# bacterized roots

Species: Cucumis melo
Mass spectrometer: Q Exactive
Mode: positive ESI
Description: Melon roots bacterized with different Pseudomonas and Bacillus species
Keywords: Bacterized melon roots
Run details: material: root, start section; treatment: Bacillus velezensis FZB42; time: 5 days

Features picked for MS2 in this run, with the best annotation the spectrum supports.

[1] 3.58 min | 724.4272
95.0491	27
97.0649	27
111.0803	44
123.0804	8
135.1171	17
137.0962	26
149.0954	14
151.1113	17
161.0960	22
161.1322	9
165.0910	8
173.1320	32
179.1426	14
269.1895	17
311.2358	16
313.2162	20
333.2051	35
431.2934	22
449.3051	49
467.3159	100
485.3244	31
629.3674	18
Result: Ion C38H62NO12+, likely [M+NH4]+ of C38H58O12; structure open. Class: Steroids and steroid derivatives. Confidence 0.99.
Chance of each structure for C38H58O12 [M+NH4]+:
  CC(=O)OC(C)(C)C=CC(=O)C(C)(O)C1CCC2(C)C3CC=C4C(CC(OC5OC(CO)C(O)C(O)C5O)C(O)C4(C)C)C3(C)C(=O)CC12C: 0.07
  CC(=O)OC(C)(C)C=CC(=O)C(C)(O)C1C(O)CC2(C)C3CC=C4C(CC(OC5OC(CO)C(O)C(O)C5O)C(=O)C4(C)C)C3(C)CCC12C (in silico): 0.04
  CC(=O)OC(C)(C)C=CC(=O)C(C)(O)C1C(O)CC2(C)C3CC=C4C(CCC(OC5OC(CO)C(O)C(O)C5O)C4(C)C)C3(C)C(=O)CC12C (in silico): 0.03
  not listed: 0.86
Peaks:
  m/z 629.3674 C36H53O9+ loss of C2H9NO3
  m/z 485.3244 C30H45O5+
  m/z 467.3159 C30H43O4+
  m/z 333.2051 C20H29O4+
  m/z 313.2162 C21H29O2+
  m/z 311.2358 C22H31O+
  m/z 269.1895 C19H25O+
  m/z 179.1426 C12H19O+
  m/z 173.1320 C13H17+
  m/z 165.0910 C10H13O2+
  m/z 161.1322 C12H17+
  m/z 161.0960 C11H13O+
  m/z 151.1113 C10H15O+
  m/z 149.0954 C10H13O+
  m/z 137.0962 C9H13O+
  m/z 135.1171 C10H15+
  m/z 123.0804 C8H11O+
  m/z 111.0803 C7H11O+
  m/z 97.0649 C6H9O+
  m/z 95.0491 C6H7O+

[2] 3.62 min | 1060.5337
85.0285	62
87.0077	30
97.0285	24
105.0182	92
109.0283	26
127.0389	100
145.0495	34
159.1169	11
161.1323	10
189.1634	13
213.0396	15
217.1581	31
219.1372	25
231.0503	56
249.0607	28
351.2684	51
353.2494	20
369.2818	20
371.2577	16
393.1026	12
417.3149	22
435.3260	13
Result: Ion C51H82NO22+, likely [M+NH4]+ of C51H78O22; structure open. Confidence 0.92.
Peaks:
  m/z 435.3260 C30H43O2+
  m/z 417.3149 C30H41O+
  m/z 393.1026 C15H21O12+
  m/z 371.2577 C24H35O3+
  m/z 351.2684 C25H35O+
  m/z 249.0607 C9H13O8+
  m/z 231.0503 C9H11O7+
  m/z 219.1372 C14H19O2+
  m/z 217.1581 C15H21O+
  m/z 213.0396 C9H9O6+
  m/z 189.1634 C14H21+
  m/z 161.1323 C12H17+
  m/z 159.1169 C12H15+
  m/z 145.0495 C6H9O4+
  m/z 127.0389 C6H7O3+
  m/z 109.0283 C6H5O2+
  m/z 105.0182 C3H5O4+
  m/z 97.0285 C5H5O2+
  m/z 87.0077 C3H3O3+
  m/z 85.0285 C4H5O2+

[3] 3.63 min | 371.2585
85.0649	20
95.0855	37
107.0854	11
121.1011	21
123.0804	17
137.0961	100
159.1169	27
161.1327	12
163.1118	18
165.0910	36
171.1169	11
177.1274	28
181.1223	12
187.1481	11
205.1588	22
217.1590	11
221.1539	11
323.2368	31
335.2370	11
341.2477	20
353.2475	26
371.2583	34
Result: Composition C24H35O3+; not identified further. Class: Steroids and steroid derivatives. Confidence 1.00.
Peaks:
  m/z 371.2583 precursor
  m/z 353.2475 C24H33O2+ loss of H2O
  m/z 341.2477 C23H33O2+ loss of CH2O
  m/z 335.2370 C24H31O+ loss of 2 H2O
  m/z 323.2368 C23H31O+ loss of CH4O2
  m/z 221.1539 C14H21O2+ loss of C10H14O
  m/z 217.1590 C15H21O+ loss of C9H14O2
  m/z 205.1588 C14H21O+ loss of C10H14O2
  m/z 187.1481 C14H19+ loss of C10H16O3
  m/z 181.1223 C11H17O2+ loss of C13H18O
  m/z 177.1274 C12H17O+ loss of C12H18O2
  m/z 171.1169 C13H15+
  m/z 165.0910 C10H13O2+
  m/z 163.1118 C11H15O+
  m/z 161.1327 C12H17+
  m/z 159.1169 C12H15+
  m/z 137.0961 C9H13O+
  m/z 123.0804 C8H11O+
  m/z 107.0854 C8H11+
  m/z 95.0855 C7H11+
  m/z 85.0649 C5H9O+

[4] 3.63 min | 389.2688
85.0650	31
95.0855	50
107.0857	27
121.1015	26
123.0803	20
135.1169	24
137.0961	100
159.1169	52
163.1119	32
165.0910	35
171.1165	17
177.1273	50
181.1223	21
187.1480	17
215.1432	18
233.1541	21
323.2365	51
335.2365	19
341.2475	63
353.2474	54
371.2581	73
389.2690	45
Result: Composition C24H37O4+; not identified further. Class: Steroids and steroid derivatives. Confidence 1.00.
Peaks:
  m/z 389.2690 precursor
  m/z 371.2581 C24H35O3+ loss of H2O
  m/z 353.2474 C24H33O2+ loss of 2 H2O
  m/z 341.2475 C23H33O2+ loss of CH4O2
  m/z 335.2365 C24H31O+ loss of 3 H2O
  m/z 323.2365 C23H31O+ loss of CH6O3
  m/z 233.1541 C15H21O2+ loss of C9H16O2
  m/z 215.1432 C15H19O+ loss of C9H18O3
  m/z 187.1480 C14H19+
  m/z 181.1223 C11H17O2+
  m/z 177.1273 C12H17O+
  m/z 171.1165 C13H15+
  m/z 165.0910 C10H13O2+
  m/z 163.1119 C11H15O+
  m/z 159.1169 C12H15+
  m/z 137.0961 C9H13O+
  m/z 135.1169 C10H15+
  m/z 123.0803 C8H11O+
  m/z 107.0857 C8H11+
  m/z 95.0855 C7H11+
  m/z 85.0650 C5H9O+

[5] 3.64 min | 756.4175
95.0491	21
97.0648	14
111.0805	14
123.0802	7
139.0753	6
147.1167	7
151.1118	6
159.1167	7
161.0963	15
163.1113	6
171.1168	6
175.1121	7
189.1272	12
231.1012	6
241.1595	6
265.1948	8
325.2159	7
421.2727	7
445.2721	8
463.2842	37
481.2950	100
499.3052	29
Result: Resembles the [M+NH4]+ spectrum of Cucurbitacin B 2-O-beta-D-glucoside (CC(=O)OC(C)(C)C=CC(=O)C(C)(O)C1C(O)CC2(C)C3CC=C4C(CC(OC5OC(CO)C(O)C(O)C5O)C(=O)C4(C)C)C3(C)C(=O)CC12C, m/z 738.4059); the precursor differs by +H2O. Ion formula C38H62NO14+. The scaffold is a hypothesis.
Peaks:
  m/z 499.3052 C30H43O6+
  m/z 325.2159 C22H29O2+
  m/z 241.1595 C17H21O+
  m/z 231.1012 C14H15O3+
  m/z 189.1272 C13H17O+
  m/z 175.1121 C12H15O+
  m/z 171.1168 C13H15+
  m/z 163.1113 C11H15O+
  m/z 161.0963 C11H13O+
  m/z 159.1167 C12H15+
  m/z 151.1118 C10H15O+
  m/z 147.1167 C11H15+
  m/z 139.0753 C8H11O2+
  m/z 123.0802 C8H11O+
  m/z 111.0805 C7H11O+
  m/z 97.0648 C6H9O+
  m/z 95.0491 C6H7O+

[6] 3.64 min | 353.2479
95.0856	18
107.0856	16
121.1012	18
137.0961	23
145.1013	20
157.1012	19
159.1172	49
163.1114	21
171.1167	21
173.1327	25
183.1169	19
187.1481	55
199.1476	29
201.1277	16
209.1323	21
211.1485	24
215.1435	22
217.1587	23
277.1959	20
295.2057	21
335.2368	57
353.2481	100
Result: Composition C24H33O2+; not identified further. Confidence 0.99. Possibly an in-source product of 2.
Peaks:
  m/z 353.2481 precursor
  m/z 335.2368 C24H31O+ loss of H2O
  m/z 295.2057 C21H27O+ loss of C3H6O
  m/z 277.1959 C21H25+ loss of C3H8O2
  m/z 217.1587 C15H21O+ loss of C9H12O
  m/z 215.1435 C15H19O+ loss of C9H14O
  m/z 211.1485 C16H19+ loss of C8H14O2
  m/z 209.1323 C16H17+ loss of C8H16O2
  m/z 201.1277 C14H17O+ loss of C10H16O
  m/z 199.1476 C15H19+ loss of C9H14O2
  m/z 187.1481 C14H19+ loss of C10H14O2
  m/z 183.1169 C14H15+ loss of C10H18O2
  m/z 173.1327 C13H17+ loss of C11H16O2
  m/z 171.1167 C13H15+ loss of C11H18O2
  m/z 163.1114 C11H15O+ loss of C13H18O
  m/z 159.1172 C12H15+ loss of C12H18O2
  m/z 157.1012 C12H13+ loss of C12H20O2
  m/z 145.1013 C11H13+
  m/z 137.0961 C9H13O+
  m/z 107.0856 C8H11+
  m/z 95.0856 C7H11+

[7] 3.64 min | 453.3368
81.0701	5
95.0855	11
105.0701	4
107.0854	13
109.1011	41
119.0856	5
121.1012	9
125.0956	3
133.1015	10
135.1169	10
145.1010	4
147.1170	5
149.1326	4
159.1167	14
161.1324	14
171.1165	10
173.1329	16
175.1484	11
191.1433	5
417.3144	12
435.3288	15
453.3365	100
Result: Composition C30H45O3+; not identified further. Confidence 1.00.
Peaks:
  m/z 453.3365 precursor
  m/z 417.3144 C30H41O+ loss of 2 H2O
  m/z 191.1433 C13H19O+
  m/z 175.1484 C13H19+
  m/z 173.1329 C13H17+
  m/z 171.1165 C13H15+
  m/z 161.1324 C12H17+
  m/z 159.1167 C12H15+
  m/z 149.1326 C11H17+
  m/z 147.1170 C11H15+
  m/z 145.1010 C11H13+
  m/z 135.1169 C10H15+
  m/z 133.1015 C10H13+
  m/z 125.0956 C8H13O+
  m/z 119.0856 C9H11+
  m/z 109.1011 C8H13+
  m/z 107.0854 C8H11+
  m/z 105.0701 C8H9+
  m/z 95.0855 C7H11+
  m/z 81.0701 C6H9+

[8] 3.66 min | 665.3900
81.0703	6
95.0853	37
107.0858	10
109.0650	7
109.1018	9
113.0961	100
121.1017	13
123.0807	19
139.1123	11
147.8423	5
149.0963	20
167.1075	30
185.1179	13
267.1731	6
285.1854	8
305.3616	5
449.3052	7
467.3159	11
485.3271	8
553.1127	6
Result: Composition C36H57O11+; not identified further. Class: Steroids and steroid derivatives. Confidence 1.00.
Peaks:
  m/z 485.3271 C30H45O5+ loss of C6H12O6
  m/z 467.3159 C30H43O4+ loss of C6H14O7
  m/z 285.1854 C19H25O2+
  m/z 185.1179 C10H17O3+
  m/z 167.1075 C10H15O2+
  m/z 149.0963 C10H13O+
  m/z 139.1123 C9H15O+
  m/z 123.0807 C8H11O+
  m/z 113.0961 C7H13O+
  m/z 109.1018 C8H13+
  m/z 109.0650 C7H9O+
  m/z 107.0858 C8H11+
  m/z 95.0853 C7H11+
  m/z 81.0703 C6H9+
